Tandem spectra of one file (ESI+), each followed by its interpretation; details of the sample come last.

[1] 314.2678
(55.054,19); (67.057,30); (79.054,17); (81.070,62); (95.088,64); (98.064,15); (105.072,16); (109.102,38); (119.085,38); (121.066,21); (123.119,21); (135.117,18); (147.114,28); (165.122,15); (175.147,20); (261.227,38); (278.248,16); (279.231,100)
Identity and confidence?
The ion is C18H36NO3+. Estimated probability 1.00. It comes off at 340 s.
Fragment ions: 55.054 C4H7+; 79.054 C6H7+; 81.070 C6H9+; 109.102 C8H13+; 119.085 C9H11+; 121.066 C8H9O+; 123.119 C9H15+; 135.117 C10H15+; 278.248 C18H32NO+ (loss of 2 H2O); 279.231 C18H31O2+ (loss of H2O + NH3)

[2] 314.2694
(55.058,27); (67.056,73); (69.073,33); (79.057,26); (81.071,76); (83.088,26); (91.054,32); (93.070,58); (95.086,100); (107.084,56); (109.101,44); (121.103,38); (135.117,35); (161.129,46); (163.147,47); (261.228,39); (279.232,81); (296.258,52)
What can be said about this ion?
The ion is C18H36NO3+. Estimated probability 1.00. It comes off at 355 s.
Fragment ions: 67.056 C5H7+; 81.071 C6H9+; 91.054 C7H7+; 93.070 C7H9+; 95.086 C7H11+; 107.084 C8H11+; 109.101 C8H13+; 121.103 C9H13+; 135.117 C10H15+; 163.147 C12H19+; 279.232 C18H31O2+ (loss of H2O + NH3); 296.258 C18H34NO2+ (loss of H2O)

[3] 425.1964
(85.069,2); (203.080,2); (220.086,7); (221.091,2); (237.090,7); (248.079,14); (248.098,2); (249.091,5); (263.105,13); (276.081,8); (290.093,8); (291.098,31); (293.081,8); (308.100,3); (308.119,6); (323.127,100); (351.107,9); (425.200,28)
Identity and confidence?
The ion is C25H29O6+. Estimated probability 0.97. It comes off at 366 s.
Fragment ions: 237.090 C16H13O2+; 249.091 C17H13O2+; 263.105 C18H15O2+; 293.081 C18H13O4+; 323.127 C20H19O4+; 425.200 C25H29O6+ (precursor)

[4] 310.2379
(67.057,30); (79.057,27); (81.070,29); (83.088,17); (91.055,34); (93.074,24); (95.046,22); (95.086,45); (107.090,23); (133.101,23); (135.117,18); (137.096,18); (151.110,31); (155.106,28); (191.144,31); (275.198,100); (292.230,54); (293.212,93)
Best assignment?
The ion is C18H32NO3+. Estimated probability 0.99. It comes off at 336 s.
Fragment ions: 81.070 C6H9+; 91.055 C7H7+; 95.086 C7H11+; 133.101 C10H13+; 135.117 C10H15+; 137.096 C9H13O+; 155.106 C9H15O2+; 191.144 C13H19O+; 275.198 C18H27O2+ (loss of H2O + NH3); 292.230 C18H30NO2+ (loss of H2O); 293.212 C18H29O3+ (loss of NH3)

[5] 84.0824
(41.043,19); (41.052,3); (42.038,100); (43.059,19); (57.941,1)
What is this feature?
Unassigned. It comes off at 336 s.

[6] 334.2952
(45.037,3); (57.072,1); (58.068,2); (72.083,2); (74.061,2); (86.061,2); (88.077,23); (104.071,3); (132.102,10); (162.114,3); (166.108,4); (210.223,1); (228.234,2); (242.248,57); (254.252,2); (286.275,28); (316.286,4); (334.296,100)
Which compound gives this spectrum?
Ion C18H40NO4+, likely [M+H]+ of C18H39NO4; structure open. Class: Organonitrogen compounds. Estimated probability 0.93. It comes off at 354 s.
Possible structures for C18H39NO4 [M+H]+ (probability): CCCCCCCCCCCC[N+]([O-])(CCO)CCOCCO (in silico): 12%; 3-[2,3-dihydroxypropyl(dodecyl)amino]propane-1,2-diol, CCCCCCCCCCCCN(CC(O)CO)CC(O)CO: 11%; not listed: 77%
Fragment ions: 86.061 C4H8NO+; 88.077 C4H10NO+; 104.071 C4H10NO2+; 132.102 C6H14NO2+; 162.114 C7H16NO3+; 166.108 C6H16NO4+; 242.248 C15H32NO+ (loss of C3H8O3); 286.275 C17H36NO2+ (loss of CH4O2); 316.286 C18H38NO3+ (loss of H2O); 334.296 C18H40NO4+ (precursor)

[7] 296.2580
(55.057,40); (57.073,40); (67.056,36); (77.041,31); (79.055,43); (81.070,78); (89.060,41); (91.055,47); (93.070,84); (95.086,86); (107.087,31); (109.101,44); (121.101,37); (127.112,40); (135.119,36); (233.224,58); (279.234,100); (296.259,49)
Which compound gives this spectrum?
The ion is C18H34NO2+. Estimated probability 0.90. It comes off at 335 s.
Fragment ions: 79.055 C6H7+; 81.070 C6H9+; 91.055 C7H7+; 93.070 C7H9+; 95.086 C7H11+; 107.087 C8H11+; 109.101 C8H13+; 121.101 C9H13+; 127.112 C8H15O+; 233.224 C17H29+ (loss of CH5NO2); 279.234 C18H31O2+ (loss of NH3); 296.259 C18H34NO2+ (precursor)

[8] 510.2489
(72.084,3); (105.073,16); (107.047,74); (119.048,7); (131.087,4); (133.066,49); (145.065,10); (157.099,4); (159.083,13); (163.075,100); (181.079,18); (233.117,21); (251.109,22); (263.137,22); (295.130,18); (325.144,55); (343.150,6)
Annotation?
The ion is C29H36NO7+. Class: Benzene and substituted derivatives. Estimated probability 0.98. It comes off at 332 s.
Fragment ions: 119.048 C8H7O+; 133.066 C9H9O+; 145.065 C10H9O+; 163.075 C10H11O2+; 233.117 C14H17O3+; 251.109 C17H15O2+; 325.144 C20H21O4+

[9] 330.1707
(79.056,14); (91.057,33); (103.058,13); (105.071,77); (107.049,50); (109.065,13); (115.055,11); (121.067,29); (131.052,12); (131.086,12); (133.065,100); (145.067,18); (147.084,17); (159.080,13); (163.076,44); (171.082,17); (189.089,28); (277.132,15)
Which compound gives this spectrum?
[M+NH4]+ of C19H20O4. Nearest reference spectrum 2,2`-{Methylenebis[(4,1-phenylene)oxymethylene]}bis(oxirane), c1cc(OCC2CO2)ccc1Cc1ccc(OCC2CO2)cc1; the fit is partial, so an isomer is as likely. It comes off at 367 s.
Fragment ions: 79.056 C6H7+; 107.049 C7H7O+; 115.055 C9H7+; 121.067 C8H9O+; 133.065 C9H9O+; 145.067 C10H9O+; 159.080 C11H11O+; 163.076 C10H11O2+; 171.082 C12H11O+

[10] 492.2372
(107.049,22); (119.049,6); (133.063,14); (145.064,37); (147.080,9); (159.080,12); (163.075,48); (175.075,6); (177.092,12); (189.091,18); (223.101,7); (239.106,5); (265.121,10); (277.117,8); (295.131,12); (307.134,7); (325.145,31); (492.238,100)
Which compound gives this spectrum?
Ion C29H34NO6+, likely [M+NH4]+ of C29H30O6; structure open. Estimated probability 0.98. It comes off at 365 s.
Possible structures for C29H30O6 [M+NH4]+ (probability): CC(c1ccc(OCC2CO2)cc1)(c1ccc(OCC2CO2)cc1)c1ccc(OCC2CO2)cc1: 12%; c1cc(OCC2CO2)ccc1Cc1ccc(OCC2CO2)c(Cc2ccc(OCC3CO3)cc2)c1: 5%; not listed: 83%
Fragment ions: 107.049 C7H7O+; 119.049 C8H7O+; 145.064 C10H9O+; 147.080 C10H11O+; 159.080 C11H11O+; 163.075 C10H11O2+; 175.075 C11H11O2+; 177.092 C11H13O2+; 189.091 C12H13O2+; 239.106 C16H15O2+; 265.121 C18H17O2+; 295.131 C19H19O3+; 307.134 C20H19O3+; 325.145 C20H21O4+; 492.238 C29H34NO6+ (precursor)

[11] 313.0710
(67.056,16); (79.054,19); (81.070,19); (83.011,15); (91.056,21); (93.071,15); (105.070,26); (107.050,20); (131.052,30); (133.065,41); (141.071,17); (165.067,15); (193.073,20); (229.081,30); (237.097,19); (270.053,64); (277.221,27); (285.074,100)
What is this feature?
The ion is C17H13O6+. Estimated probability 0.94. It comes off at 336 s.
Fragment ions: 67.056 C5H7+; 79.054 C6H7+; 91.056 C7H7+; 107.050 C7H7O+; 133.065 C9H9O+; 141.071 C11H9+; 285.074 C16H13O5+ (loss of CO)

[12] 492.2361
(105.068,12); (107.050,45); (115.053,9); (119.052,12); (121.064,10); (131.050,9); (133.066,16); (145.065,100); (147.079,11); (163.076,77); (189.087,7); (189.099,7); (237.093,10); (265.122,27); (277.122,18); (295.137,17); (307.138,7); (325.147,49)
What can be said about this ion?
The ion is C29H34NO6+. Estimated probability 0.99. It comes off at 363 s.
Fragment ions: 107.050 C7H7O+; 115.053 C9H7+; 121.064 C8H9O+; 131.050 C9H7O+; 133.066 C9H9O+; 145.065 C10H9O+; 147.079 C10H11O+; 163.076 C10H11O2+; 237.093 C16H13O2+; 265.122 C18H17O2+; 277.122 C19H17O2+

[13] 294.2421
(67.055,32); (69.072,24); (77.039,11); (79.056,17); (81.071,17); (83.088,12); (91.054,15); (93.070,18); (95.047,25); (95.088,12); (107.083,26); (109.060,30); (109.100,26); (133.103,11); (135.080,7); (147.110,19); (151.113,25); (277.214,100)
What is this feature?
The ion is C18H32NO2+. Estimated probability 0.94. It comes off at 333 s.
Fragment ions: 67.055 C5H7+; 77.039 C6H5+; 79.056 C6H7+; 81.071 C6H9+; 91.054 C7H7+; 93.070 C7H9+; 109.100 C8H13+; 133.103 C10H13+; 135.080 C9H11O+; 151.113 C10H15O+; 277.214 C18H29O2+ (loss of NH3)

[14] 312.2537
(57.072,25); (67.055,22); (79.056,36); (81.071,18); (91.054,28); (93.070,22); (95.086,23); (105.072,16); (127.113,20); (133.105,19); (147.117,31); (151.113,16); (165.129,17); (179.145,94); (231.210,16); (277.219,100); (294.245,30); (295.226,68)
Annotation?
The ion is C18H34NO3+. Estimated probability 1.00. It comes off at 355 s.
Fragment ions: 67.055 C5H7+; 79.056 C6H7+; 81.071 C6H9+; 91.054 C7H7+; 93.070 C7H9+; 95.086 C7H11+; 127.113 C8H15O+; 147.117 C11H15+; 151.113 C10H15O+; 179.145 C12H19O+; 231.210 C17H27+ (loss of CH7NO3); 277.219 C18H29O2+ (loss of H2O + NH3); 294.245 C18H32NO2+ (loss of H2O); 295.226 C18H31O3+ (loss of NH3)

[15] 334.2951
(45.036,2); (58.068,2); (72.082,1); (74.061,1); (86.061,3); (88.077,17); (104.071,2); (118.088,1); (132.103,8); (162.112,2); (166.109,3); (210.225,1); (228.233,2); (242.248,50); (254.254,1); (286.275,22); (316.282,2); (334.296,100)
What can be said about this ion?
Ion C18H40NO4+, likely [M+H]+ of C18H39NO4; structure open. Class: Organonitrogen compounds. Estimated probability 0.93. It comes off at 351 s.
Possible structures for C18H39NO4 [M+H]+ (probability): CCCCCCCCCCCC[N+]([O-])(CCO)CCOCCO (in silico): 12%; 3-[2,3-dihydroxypropyl(dodecyl)amino]propane-1,2-diol, CCCCCCCCCCCCN(CC(O)CO)CC(O)CO: 11%; not listed: 77%
Fragment ions: 86.061 C4H8NO+; 88.077 C4H10NO+; 104.071 C4H10NO2+; 132.103 C6H14NO2+; 162.112 C7H16NO3+; 166.109 C6H16NO4+; 242.248 C15H32NO+ (loss of C3H8O3); 286.275 C17H36NO2+ (loss of CH4O2); 334.296 C18H40NO4+ (precursor)

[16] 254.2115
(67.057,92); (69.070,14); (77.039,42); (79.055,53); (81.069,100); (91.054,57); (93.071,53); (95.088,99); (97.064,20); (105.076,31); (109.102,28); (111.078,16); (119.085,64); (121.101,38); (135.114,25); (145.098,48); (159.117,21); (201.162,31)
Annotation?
The ion is C15H28NO2+. Estimated probability 0.99. It comes off at 340 s.
Fragment ions: 69.070 C5H9+; 77.039 C6H5+; 79.055 C6H7+; 81.069 C6H9+; 91.054 C7H7+; 93.071 C7H9+; 97.064 C6H9O+; 109.102 C8H13+; 119.085 C9H11+; 121.101 C9H13+; 159.117 C12H15+ (loss of C3H13NO2)

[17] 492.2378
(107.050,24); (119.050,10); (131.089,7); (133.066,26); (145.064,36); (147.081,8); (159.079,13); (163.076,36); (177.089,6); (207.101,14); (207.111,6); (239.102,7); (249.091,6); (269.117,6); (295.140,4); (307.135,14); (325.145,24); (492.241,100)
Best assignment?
Ion C29H34NO6+, likely [M+NH4]+ of C29H30O6; structure open. Estimated probability 0.97. It comes off at 366 s.
Possible structures for C29H30O6 [M+NH4]+ (probability): CC(c1ccc(OCC2CO2)cc1)(c1ccc(OCC2CO2)cc1)c1ccc(OCC2CO2)cc1: 12%; c1cc(OCC2CO2)ccc1Cc1ccc(OCC2CO2)c(Cc2ccc(OCC3CO3)cc2)c1: 5%; not listed: 83%
Fragment ions: 107.050 C7H7O+; 119.050 C8H7O+; 133.066 C9H9O+; 145.064 C10H9O+; 147.081 C10H11O+; 163.076 C10H11O2+; 207.101 C12H15O3+; 249.091 C17H13O2+; 269.117 C17H17O3+; 307.135 C20H19O3+; 325.145 C20H21O4+; 492.241 C29H34NO6+ (precursor)

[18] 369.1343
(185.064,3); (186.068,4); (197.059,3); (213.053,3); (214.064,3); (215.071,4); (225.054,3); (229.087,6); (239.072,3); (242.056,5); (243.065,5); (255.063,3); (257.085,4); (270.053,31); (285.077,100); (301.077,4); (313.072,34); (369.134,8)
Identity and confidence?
Ion C21H21O6+, likely [M+H]+ of C21H20O6; structure open. Estimated probability 0.95. It comes off at 335 s.
Possible structures for C21H20O6 [M+H]+ (probability): Glycycoumarin, COc1c(CC=C(C)C)c(O)cc2oc(=O)c(-c3ccc(O)cc3O)cc12: 29%; Ebenfuran III, COc1cc2oc(-c3ccc(O)cc3O)c(C=O)c2c(O)c1CC=C(C)C: 8%; COc1cc2oc(=O)c(-c3ccc(O)cc3O)cc2c(O)c1CC=C(C)C: 5%; not listed: 58%
Fragment ions: 215.071 C13H11O3+; 229.087 C14H13O3+; 243.065 C14H11O4+; 285.077 C16H13O5+ (loss of C5H8O); 313.072 C17H13O6+ (loss of C4H8); 369.134 C21H21O6+ (precursor)

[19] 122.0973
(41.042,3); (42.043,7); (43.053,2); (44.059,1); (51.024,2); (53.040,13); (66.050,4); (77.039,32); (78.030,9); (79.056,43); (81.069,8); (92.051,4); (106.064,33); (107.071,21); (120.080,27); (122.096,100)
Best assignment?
Ion C8H12N+, likely [M+H]+ of C8H11N; structure open. Class: Pyridines and derivatives. Estimated probability 0.98. It comes off at 338 s.
Possible structures for C8H11N [M+H]+ (probability): 2,4,6-Trimethylpyridine, Cc1cc(C)nc(C)c1: 28%; 2,3,6-trimethylpyridine, Cc1ccc(C)c(C)n1: 6%; 2,3,5-Trimethylpyridine, Cc1cnc(C)c(C)c1: 4%; not listed: 62%
Fragment ions: 51.024 C4H3+ (loss of C4H9N); 53.040 C4H5+ (loss of C4H7N); 77.039 C6H5+ (loss of C2H7N); 79.056 C6H7+ (loss of C2H5N); 81.069 C6H9+ (loss of C2H3N); 92.051 C6H6N+ (loss of C2H6); 106.064 C7H8N+ (loss of CH4); 122.096 C8H12N+ (precursor)

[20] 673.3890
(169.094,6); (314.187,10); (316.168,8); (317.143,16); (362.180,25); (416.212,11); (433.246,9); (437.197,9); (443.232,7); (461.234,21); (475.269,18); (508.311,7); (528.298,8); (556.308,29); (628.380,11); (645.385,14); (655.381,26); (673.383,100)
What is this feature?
No annotation. It comes off at 359 s.

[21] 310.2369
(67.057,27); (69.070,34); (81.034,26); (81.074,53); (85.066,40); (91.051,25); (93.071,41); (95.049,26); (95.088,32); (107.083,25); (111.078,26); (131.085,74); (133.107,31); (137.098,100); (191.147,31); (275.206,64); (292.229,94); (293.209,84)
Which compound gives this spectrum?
The ion is C18H32NO3+. Estimated probability 0.99. It comes off at 334 s.
Fragment ions: 69.070 C5H9+; 81.034 C5H5O+; 85.066 C5H9O+; 93.071 C7H9+; 95.049 C6H7O+; 131.085 C10H11+; 137.098 C9H13O+; 292.229 C18H30NO2+ (loss of H2O); 293.209 C18H29O3+ (loss of NH3)

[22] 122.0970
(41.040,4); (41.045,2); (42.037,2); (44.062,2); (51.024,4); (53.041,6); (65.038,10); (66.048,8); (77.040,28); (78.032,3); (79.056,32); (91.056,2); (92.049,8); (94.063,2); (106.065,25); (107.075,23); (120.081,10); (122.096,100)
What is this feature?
Ion C8H12N+, likely [M+H]+ of C8H11N; structure open. Class: Pyridines and derivatives. Estimated probability 1.00. It comes off at 366 s.
Possible structures for C8H11N [M+H]+ (probability): 2,4,6-Trimethylpyridine, Cc1cc(C)nc(C)c1: 28%; 2,3,6-trimethylpyridine, Cc1ccc(C)c(C)n1: 6%; 2,3,5-Trimethylpyridine, Cc1cnc(C)c(C)c1: 4%; not listed: 62%
Fragment ions: 41.040 C3H5+ (loss of C5H7N); 51.024 C4H3+ (loss of C4H9N); 65.038 C5H5+ (loss of C3H7N); 77.040 C6H5+ (loss of C2H7N); 78.032 C5H4N+ (loss of C3H8); 79.056 C6H7+ (loss of C2H5N); 92.049 C6H6N+ (loss of C2H6); 106.065 C7H8N+ (loss of CH4); 122.096 C8H12N+ (precursor)

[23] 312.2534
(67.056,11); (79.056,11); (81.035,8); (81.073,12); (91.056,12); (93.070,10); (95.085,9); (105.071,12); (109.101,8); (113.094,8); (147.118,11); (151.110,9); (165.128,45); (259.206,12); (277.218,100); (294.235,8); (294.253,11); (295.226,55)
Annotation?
Ion C18H34NO3+, likely [M+NH4]+ of C18H30O3; structure open. Estimated probability 0.73. It comes off at 342 s.
Possible structures for C18H30O3 [M+NH4]+ (probability): 8-(5-hexylfuran-2-yl)octanoic acid, CCCCCCc1ccc(CCCCCCCC(=O)O)o1: 42%; 5-pentyl-2-furannonanoic acid, CCCCCc1ccc(CCCCCCCCC(=O)O)o1: 4%; not listed: 54%
Fragment ions: 79.056 C6H7+; 81.035 C5H5O+; 91.056 C7H7+; 93.070 C7H9+; 95.085 C7H11+; 105.071 C8H9+; 109.101 C8H13+; 147.118 C11H15+; 165.128 C11H17O+; 259.206 C18H27O+ (loss of 2 H2O + NH3); 277.218 C18H29O2+ (loss of H2O + NH3); 295.226 C18H31O3+ (loss of NH3)

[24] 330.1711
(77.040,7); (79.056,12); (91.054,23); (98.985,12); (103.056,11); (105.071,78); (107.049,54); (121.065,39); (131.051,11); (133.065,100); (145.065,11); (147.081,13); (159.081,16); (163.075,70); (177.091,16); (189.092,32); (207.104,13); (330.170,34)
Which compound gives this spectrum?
[M+NH4]+ of C19H20O4. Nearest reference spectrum 2,2`-{Methylenebis[(4,1-phenylene)oxymethylene]}bis(oxirane), c1cc(OCC2CO2)ccc1Cc1ccc(OCC2CO2)cc1; the fit is partial, so an isomer is as likely. It comes off at 335 s.
Fragment ions: 77.040 C6H5+; 79.056 C6H7+; 91.054 C7H7+; 103.056 C8H7+; 107.049 C7H7O+; 121.065 C8H9O+; 133.065 C9H9O+; 145.065 C10H9O+; 147.081 C10H11O+; 159.081 C11H11O+; 163.075 C10H11O2+; 189.092 C12H13O2+; 330.170 C19H24NO4+ (precursor)

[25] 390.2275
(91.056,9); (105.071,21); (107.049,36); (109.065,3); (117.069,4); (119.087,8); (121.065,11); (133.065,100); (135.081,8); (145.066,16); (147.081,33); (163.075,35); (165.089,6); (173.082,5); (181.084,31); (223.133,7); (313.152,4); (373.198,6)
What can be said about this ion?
The ion is C22H32NO5+. Estimated probability 0.99. It comes off at 355 s.
Fragment ions: 91.056 C7H7+; 105.071 C8H9+; 107.049 C7H7O+; 119.087 C9H11+; 121.065 C8H9O+; 133.065 C9H9O+; 135.081 C9H11O+; 145.066 C10H9O+; 147.081 C10H11O+; 163.075 C10H11O2+; 173.082 C8H13O4+; 223.133 C13H19O3+; 373.198 C22H29O5+ (loss of NH3)

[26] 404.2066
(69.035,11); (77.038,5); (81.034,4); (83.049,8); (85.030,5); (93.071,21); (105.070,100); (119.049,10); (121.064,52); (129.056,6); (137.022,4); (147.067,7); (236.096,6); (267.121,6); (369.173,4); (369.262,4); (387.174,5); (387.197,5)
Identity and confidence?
The ion is C22H30NO6+. Estimated probability 1.00. It comes off at 342 s.
Fragment ions: 69.035 C4H5O+; 77.038 C6H5+; 81.034 C5H5O+; 83.049 C5H7O+; 85.030 C4H5O2+; 93.071 C7H9+; 105.070 C8H9+; 119.049 C8H7O+; 121.064 C8H9O+; 129.056 C6H9O3+; 147.067 C6H11O4+; 267.121 C14H19O5+; 369.173 C22H25O5+ (loss of H2O + NH3)

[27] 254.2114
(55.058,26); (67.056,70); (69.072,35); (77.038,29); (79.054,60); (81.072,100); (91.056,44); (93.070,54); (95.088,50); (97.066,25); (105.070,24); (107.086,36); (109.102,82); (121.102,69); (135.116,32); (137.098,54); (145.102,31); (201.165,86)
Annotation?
The ion is C15H28NO2+. Estimated probability 0.99. It comes off at 336 s.
Fragment ions: 69.072 C5H9+; 77.038 C6H5+; 79.054 C6H7+; 81.072 C6H9+; 93.070 C7H9+; 97.066 C6H9O+; 105.070 C8H9+; 107.086 C8H11+; 109.102 C8H13+; 121.102 C9H13+; 135.116 C10H15+; 137.098 C9H13O+; 201.165 C15H21+ (loss of 2 H2O + NH3)

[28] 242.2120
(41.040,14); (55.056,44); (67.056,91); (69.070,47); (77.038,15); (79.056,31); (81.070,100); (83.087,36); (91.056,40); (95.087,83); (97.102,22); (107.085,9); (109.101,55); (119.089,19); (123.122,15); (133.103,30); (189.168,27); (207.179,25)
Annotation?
The ion is C14H28NO2+. Estimated probability 0.99. It comes off at 336 s.
Fragment ions: 41.040 C3H5+; 55.056 C4H7+; 69.070 C5H9+; 77.038 C6H5+; 79.056 C6H7+; 81.070 C6H9+; 83.087 C6H11+; 91.056 C7H7+; 95.087 C7H11+; 97.102 C7H13+; 107.085 C8H11+; 109.101 C8H13+

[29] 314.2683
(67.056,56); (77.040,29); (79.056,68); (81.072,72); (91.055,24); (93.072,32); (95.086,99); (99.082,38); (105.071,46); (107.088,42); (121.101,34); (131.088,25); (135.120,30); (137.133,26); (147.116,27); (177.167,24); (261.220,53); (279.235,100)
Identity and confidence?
The ion is C18H36NO3+. Estimated probability 1.00. It comes off at 353 s.
Fragment ions: 77.040 C6H5+; 91.055 C7H7+; 93.072 C7H9+; 95.086 C7H11+; 99.082 C6H11O+; 105.071 C8H9+; 121.101 C9H13+; 137.133 C10H17+; 147.116 C11H15+; 261.220 C18H29O+ (loss of 2 H2O + NH3); 279.235 C18H31O2+ (loss of H2O + NH3)

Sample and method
Source given for the study: unidentified soil organisms
Mass spectrometer: TripleTOF 5600
Method: positive mode, TripleTOF 5600
Material: soil
Title: Nitrogen deposition soil samples
MassIVE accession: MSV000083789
